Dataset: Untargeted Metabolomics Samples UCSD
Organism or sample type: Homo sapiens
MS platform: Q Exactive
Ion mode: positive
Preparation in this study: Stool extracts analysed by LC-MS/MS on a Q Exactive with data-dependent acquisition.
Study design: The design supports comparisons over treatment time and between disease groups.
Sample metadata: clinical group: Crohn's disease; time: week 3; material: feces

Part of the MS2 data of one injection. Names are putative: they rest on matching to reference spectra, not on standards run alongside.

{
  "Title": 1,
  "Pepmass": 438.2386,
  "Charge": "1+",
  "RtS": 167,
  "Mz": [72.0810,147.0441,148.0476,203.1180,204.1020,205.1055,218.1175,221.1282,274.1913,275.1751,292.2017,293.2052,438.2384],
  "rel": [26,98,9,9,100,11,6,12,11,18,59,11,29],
  "ion": ["C4H10N+","C9H7O2+","","C12H15N2O+","C12H14NO2+","","","C12H17N2O2+","C16H24N3O+","C16H23N2O2+","C16H26N3O2+","","C25H32N3O4+ precursor"]
}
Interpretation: Formula C25H31N3O4, ion [M+H]+. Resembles Dicoumaroyl Spermidine (O=C(C=Cc1ccc(O)cc1)NCCCCNCCCNC(=O)C=Cc1ccc(O)cc1) but not peak for peak; possibly an isomer.

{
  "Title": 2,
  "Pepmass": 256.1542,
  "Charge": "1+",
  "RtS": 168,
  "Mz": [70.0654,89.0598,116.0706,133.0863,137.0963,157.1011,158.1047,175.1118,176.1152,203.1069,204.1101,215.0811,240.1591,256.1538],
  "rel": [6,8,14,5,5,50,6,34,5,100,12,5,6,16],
  "ion": ["","C4H9O2+","","C6H13O3+","C9H13O+","C12H13+ loss of CH9NO4","","C12H15O+ loss of CH7NO3","","C13H15O2+ loss of 2 H2O + NH3","","","","C13H22NO4+ precursor"]
}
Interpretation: Likely formula C13H18O4 ([M+NH4]+, ion C13H22NO4+). Confidence 0.86.

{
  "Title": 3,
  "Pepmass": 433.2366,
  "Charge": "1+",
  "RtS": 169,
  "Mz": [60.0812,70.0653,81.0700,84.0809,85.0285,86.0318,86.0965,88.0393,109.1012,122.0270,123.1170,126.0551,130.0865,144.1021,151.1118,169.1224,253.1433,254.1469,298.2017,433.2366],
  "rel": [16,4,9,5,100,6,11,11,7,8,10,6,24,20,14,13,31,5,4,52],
  "ion": ["C3H10N+","C4H8N+","C6H9+","C5H10N+","C4H5O2+","","C5H12N+","C3H6NO2+","C8H13+","C3H8NO2S+","C9H15+","C6H8NO2+","C6H12NO2+","C7H14NO2+","C10H15O+","C10H17O2+","C14H21O4+","","C16H28NO4+","C20H37N2O6S+ precursor"]
}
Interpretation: Likely formula C20H36N2O6S ([M+H]+, ion C20H37N2O6S+). Confidence 0.91.
Possible structures for C20H36N2O6S [M+H]+ (probability): CCCCCC=CC(CC(=O)OC(CC(=O)[O-])C[N+](C)(C)C)SCC(N)C(=O)O (in silico) 0.14 | CCCCCC=CC(CC(=O)OC(CCC(=O)[O-])[N+](C)(C)C)SCC(N)C(=O)O (in silico) 0.03 | something else 0.83

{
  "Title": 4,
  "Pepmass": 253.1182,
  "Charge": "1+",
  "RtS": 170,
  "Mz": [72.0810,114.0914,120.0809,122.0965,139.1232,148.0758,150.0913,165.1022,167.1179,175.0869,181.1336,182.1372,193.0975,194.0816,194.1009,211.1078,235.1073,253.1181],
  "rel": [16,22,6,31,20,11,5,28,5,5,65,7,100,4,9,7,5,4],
  "ion": ["C4H10N+","C6H12NO+","C8H10N+","C8H12N+","C8H15N2+","C9H10NO+","C9H12NO+","C9H13N2O+ loss of C3H4O3","C9H15N2O+ loss of C3H2O3","C10H11N2O+ loss of C2H6O3","C10H17N2O+ loss of C2O3","","C10H13N2O2+ loss of C2H4O2","C10H12NO3+ loss of C2H5NO","","C10H15N2O3+ loss of C2H2O","C12H15N2O3+ loss of H2O","C12H17N2O4+ precursor"]
}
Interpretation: Likely formula C12H16N2O4 ([M+H]+, ion C12H17N2O4+). Confidence 0.97.
Possible structures for C12H16N2O4 [M+H]+ (probability): CC(=O)NCCCCn1c(C=O)ccc1C(=O)O (in silico) 0.22 | something else 0.78

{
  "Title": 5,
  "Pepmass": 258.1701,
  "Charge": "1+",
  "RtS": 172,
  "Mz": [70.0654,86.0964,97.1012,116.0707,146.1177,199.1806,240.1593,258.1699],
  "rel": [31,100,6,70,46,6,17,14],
  "ion": ["C4H8N+","C5H12N+","C7H13+","C5H10NO2+","C7H16NO2+","","C13H22NO3+ loss of H2O","C13H24NO4+ precursor"]
}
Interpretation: Likely formula C13H23NO4 ([M+H]+, ion C13H24NO4+). Confidence 0.97.
Possible structures for C13H23NO4 [M+H]+ (probability): CCCCCC(O)CC(=O)N1CCCC1C(=O)O (in silico) 0.15 | something else 0.85

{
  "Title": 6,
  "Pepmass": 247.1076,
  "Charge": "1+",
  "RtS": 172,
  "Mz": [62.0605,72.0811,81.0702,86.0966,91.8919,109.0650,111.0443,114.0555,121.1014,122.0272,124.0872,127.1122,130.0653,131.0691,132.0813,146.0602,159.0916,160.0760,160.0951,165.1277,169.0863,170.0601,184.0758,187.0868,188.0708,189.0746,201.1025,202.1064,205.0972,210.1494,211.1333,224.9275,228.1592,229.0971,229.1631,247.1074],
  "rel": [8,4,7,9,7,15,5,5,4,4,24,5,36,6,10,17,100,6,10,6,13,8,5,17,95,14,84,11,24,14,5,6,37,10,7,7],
  "ion": ["","","","","","","","","","","","","C9H8N+","","C9H10N+","C9H8NO+","C10H11N2+ loss of C3H4O3","C10H10NO+ loss of C3H5NO2","","","","C11H8NO+ loss of C2H7NO2","C12H10NO+ loss of CH5NO2","C11H11N2O+ loss of C2H4O2","C11H10NO2+ loss of C2H5NO","","C12H13N2O+ loss of CH2O2","","C11H13N2O2+ loss of C2H2O","","","","","C13H13N2O2+ loss of H2O","","C13H15N2O3+ precursor"]
}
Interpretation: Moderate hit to N-Acetyltryptophan, CC(O)=NC(Cc1c[nH]c2ccccc12)C(=O)O; C13H14N2O3 as [M+H]+. The formula is firmer than the structure. Class: Carboxylic acids and derivatives.

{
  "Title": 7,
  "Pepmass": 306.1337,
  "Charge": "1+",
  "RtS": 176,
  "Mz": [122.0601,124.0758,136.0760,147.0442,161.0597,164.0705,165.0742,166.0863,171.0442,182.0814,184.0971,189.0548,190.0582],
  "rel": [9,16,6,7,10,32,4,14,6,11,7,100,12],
  "ion": ["C7H8NO+","C7H10NO+","C8H10NO+","C9H7O2+","C10H9O2+","C9H10NO2+","","C9H12NO2+","C11H7O2+","C9H12NO3+","C9H14NO3+","C11H9O3+",""]
}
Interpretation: Likely formula C16H19NO5 ([M+H]+, ion C16H20NO5+). Confidence 0.95.
Possible structures for C16H19NO5 [M+H]+ (probability): CC(C)C(NC(=O)C=CC=Cc1ccc(O)c(O)c1)C(=O)O (in silico) 0.15 | CC(C)C(NC(=O)C=CC=Cc1cc(O)cc(O)c1)C(=O)O (in silico) 0.06 | something else 0.79

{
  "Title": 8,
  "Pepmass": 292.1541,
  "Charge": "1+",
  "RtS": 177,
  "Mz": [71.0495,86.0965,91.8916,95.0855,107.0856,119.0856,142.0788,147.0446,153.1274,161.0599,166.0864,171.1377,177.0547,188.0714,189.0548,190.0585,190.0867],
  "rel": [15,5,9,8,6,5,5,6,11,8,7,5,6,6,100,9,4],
  "ion": ["C4H7O+","C5H12N+","","C7H11+","C8H11+","C9H11+","","C9H7O2+","C10H17O+","C10H9O2+","C9H12NO2+","C10H19O2+","C10H9O3+","C11H10NO2+","C11H9O3+","","C11H12NO2+"]
}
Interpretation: Ion formula C16H22NO4+; adduct and structure open. Confidence 0.97.

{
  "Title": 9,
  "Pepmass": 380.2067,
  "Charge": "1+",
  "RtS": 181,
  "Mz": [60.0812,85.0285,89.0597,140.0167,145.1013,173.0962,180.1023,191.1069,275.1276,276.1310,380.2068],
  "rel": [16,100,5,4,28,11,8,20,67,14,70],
  "ion": ["C3H10N+","C4H5O2+","C4H9O2+","","C11H13+","C12H13O+","C10H14NO2+","C12H15O2+","C16H19O4+","","C20H30NO6+ precursor"]
}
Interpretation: Ion formula C20H30NO6+; adduct and structure open. Likely class: Fatty Acyls. Confidence 1.00.

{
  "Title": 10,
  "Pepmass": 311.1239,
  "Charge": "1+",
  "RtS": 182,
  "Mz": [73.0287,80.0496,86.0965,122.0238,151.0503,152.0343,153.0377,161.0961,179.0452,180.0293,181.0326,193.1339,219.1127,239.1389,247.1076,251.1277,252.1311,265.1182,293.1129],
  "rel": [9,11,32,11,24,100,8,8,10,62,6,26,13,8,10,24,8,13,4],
  "ion": ["C3H5O2+","C5H6N+","C5H12N+","C6H4NO2+","C7H7N2O2+","C7H6NO3+","","C11H13O+","C8H7N2O3+","C8H6NO4+","","C11H17N2O+","C12H15N2O2+ loss of C2H4O4","C12H19N2O3+ loss of C2O3","C13H15N2O3+ loss of CH2O2 + H2O","","","C13H17N2O4+ loss of CH2O2","C14H17N2O5+ loss of H2O"]
}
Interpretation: Likely formula C14H18N2O6 ([M+H]+, ion C14H19N2O6+). Likely class: Carboxylic acids and derivatives. Confidence 0.91.

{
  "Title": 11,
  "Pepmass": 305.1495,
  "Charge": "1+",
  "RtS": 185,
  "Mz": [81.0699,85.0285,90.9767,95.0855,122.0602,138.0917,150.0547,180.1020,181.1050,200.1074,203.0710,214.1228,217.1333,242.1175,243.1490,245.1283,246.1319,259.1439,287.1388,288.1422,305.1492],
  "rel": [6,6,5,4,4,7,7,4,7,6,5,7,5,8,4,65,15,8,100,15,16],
  "ion": ["C6H9+","C4H5O2+","","C7H11+","C7H8NO+","C8H12NO+","C8H8NO2+","C10H14NO2+","","C13H14NO+","C12H11O3+","C14H16NO+ loss of C2H5NO3","C13H17N2O+ loss of C3H4O3","C15H16NO2+ loss of CH5NO2","C15H19N2O+ loss of CH2O3","C14H17N2O2+ loss of C2H4O2","","C15H19N2O2+ loss of CH2O2","C16H19N2O3+ loss of H2O","","C16H21N2O4+ precursor"]
}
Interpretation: Likely formula C16H20N2O4 ([M+H]+, ion C16H21N2O4+). Likely class: Pyrrolines. Confidence 0.95.
Possible structures for C16H20N2O4 [M+H]+ (probability): CCC1=C(C=C2NC(=O)C(CCC(=O)O)=C2C)NC(=O)C1C 0.15 | CCC1C(=O)NC(C=C2NC(=O)C(CCC(=O)O)=C2C)=C1C 0.14 | something else 0.71

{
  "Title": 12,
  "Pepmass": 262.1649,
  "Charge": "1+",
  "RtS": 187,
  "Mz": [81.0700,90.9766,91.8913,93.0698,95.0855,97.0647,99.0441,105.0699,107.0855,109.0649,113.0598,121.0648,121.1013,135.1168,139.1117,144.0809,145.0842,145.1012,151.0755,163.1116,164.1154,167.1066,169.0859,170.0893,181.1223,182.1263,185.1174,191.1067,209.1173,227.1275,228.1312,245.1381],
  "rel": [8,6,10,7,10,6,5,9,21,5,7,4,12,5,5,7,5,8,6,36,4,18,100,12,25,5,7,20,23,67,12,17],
  "ion": ["C6H9+","","","C7H9+","C7H11+","C6H9O+","C5H7O2+","C8H9+","C8H11+","C7H9O+","C6H9O2+","C8H9O+","C9H13+","C10H15+","C9H15O+","","","C11H13+","C9H11O2+","C11H15O+ loss of CH9NO4","","C10H15O2+ loss of C2H9NO3","C9H13O3+ loss of C3H11NO2","","C11H17O2+ loss of CH7NO3","","C10H17O3+ loss of C2H7NO2","C12H15O2+ loss of H9NO3","C12H17O3+ loss of 2 H2O + NH3","C12H19O4+ loss of H2O + NH3","","C12H21O5+ loss of NH3"]
}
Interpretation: Likely formula C12H20O5 ([M+NH4]+, ion C12H24NO5+). Confidence 0.96.

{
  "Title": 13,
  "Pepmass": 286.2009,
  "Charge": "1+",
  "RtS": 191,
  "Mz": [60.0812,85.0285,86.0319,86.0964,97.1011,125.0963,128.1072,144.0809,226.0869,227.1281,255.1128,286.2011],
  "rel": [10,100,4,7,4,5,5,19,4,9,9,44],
  "ion": ["C3H10N+","C4H5O2+","","C5H12N+","C7H13+","C8H13O+","C7H14NO+","C10H10N+","","C12H19O4+ loss of C3H9N","","C15H28NO4+ precursor"]
}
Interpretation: CAR 8:1, C15H27NO4, [M+H]+; acylcarnitine by its class-specific fragments.

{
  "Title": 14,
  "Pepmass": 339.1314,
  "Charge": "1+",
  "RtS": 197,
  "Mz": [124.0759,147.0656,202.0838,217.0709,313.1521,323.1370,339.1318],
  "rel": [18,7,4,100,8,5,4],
  "ion": ["C7H10NO+","C6H11O4+","C10H13NNaO2+","C10H12NNaO3+•","","","C17H20N2NaO4+ precursor"]
}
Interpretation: Ion formula C17H20N2NaO4+; adduct and structure open. This ion alone may not settle the call. Confidence 0.97.

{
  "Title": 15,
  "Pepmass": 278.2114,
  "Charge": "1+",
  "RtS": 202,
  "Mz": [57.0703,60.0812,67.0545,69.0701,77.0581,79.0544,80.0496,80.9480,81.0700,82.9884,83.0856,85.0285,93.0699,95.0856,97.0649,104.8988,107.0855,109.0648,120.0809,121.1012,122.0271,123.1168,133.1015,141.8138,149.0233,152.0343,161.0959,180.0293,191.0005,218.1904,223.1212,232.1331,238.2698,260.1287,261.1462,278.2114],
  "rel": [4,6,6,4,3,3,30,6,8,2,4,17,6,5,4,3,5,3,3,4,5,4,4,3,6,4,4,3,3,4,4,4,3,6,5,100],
  "ion": ["C4H9+","C3H10N+","C5H7+","C5H9+","","C6H7+","C5H6N+","","C6H9+","","C6H11+","C4H5O2+","C7H9+","C7H11+","C6H9O+","","C8H11+","C7H9O+","C8H10N+","C9H13+","","C9H15+","C10H13+","","","","C11H13O+","","","C15H24N+ loss of C2H4O2","","","","","","C17H28NO2+ precursor"]
}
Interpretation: Ion formula C17H28NO2+; adduct and structure open. Confidence 0.99.

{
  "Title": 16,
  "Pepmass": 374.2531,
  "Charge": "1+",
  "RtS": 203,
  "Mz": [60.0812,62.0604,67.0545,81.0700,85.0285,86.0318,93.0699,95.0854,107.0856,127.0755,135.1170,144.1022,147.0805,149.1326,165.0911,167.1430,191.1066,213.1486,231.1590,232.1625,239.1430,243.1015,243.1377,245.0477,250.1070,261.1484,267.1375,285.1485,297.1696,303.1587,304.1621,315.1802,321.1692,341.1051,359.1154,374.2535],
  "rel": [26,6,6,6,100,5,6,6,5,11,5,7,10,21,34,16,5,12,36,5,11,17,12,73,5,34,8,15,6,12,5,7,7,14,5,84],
  "ion": ["C3H10N+","C2H8NO+","C5H7+","C6H9+","C4H5O2+","","C7H9+","C7H11+","C8H11+","C7H11O2+","C10H15+","C7H14NO2+","C10H11O+","C11H17+","C10H13O2+","C11H19O+","C12H15O2+","C12H21O3+","C12H23O4+","","","","C16H19O2+","","","C16H21O3+","","","C16H25O5+ loss of C3H11NO","","","C16H27O6+ loss of C3H9N","","","","C19H36NO6+ precursor"]
}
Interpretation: CAR 12:1;O2, C19H35NO6, [M+H]+; acylcarnitine by its class-specific fragments.

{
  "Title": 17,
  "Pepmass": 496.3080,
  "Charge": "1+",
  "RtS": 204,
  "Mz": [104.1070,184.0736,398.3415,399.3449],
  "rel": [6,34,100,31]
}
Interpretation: No annotation.

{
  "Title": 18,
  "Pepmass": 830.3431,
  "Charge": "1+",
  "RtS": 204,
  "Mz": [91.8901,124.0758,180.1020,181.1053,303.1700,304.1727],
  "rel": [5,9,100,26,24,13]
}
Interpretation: No confident match or formula.
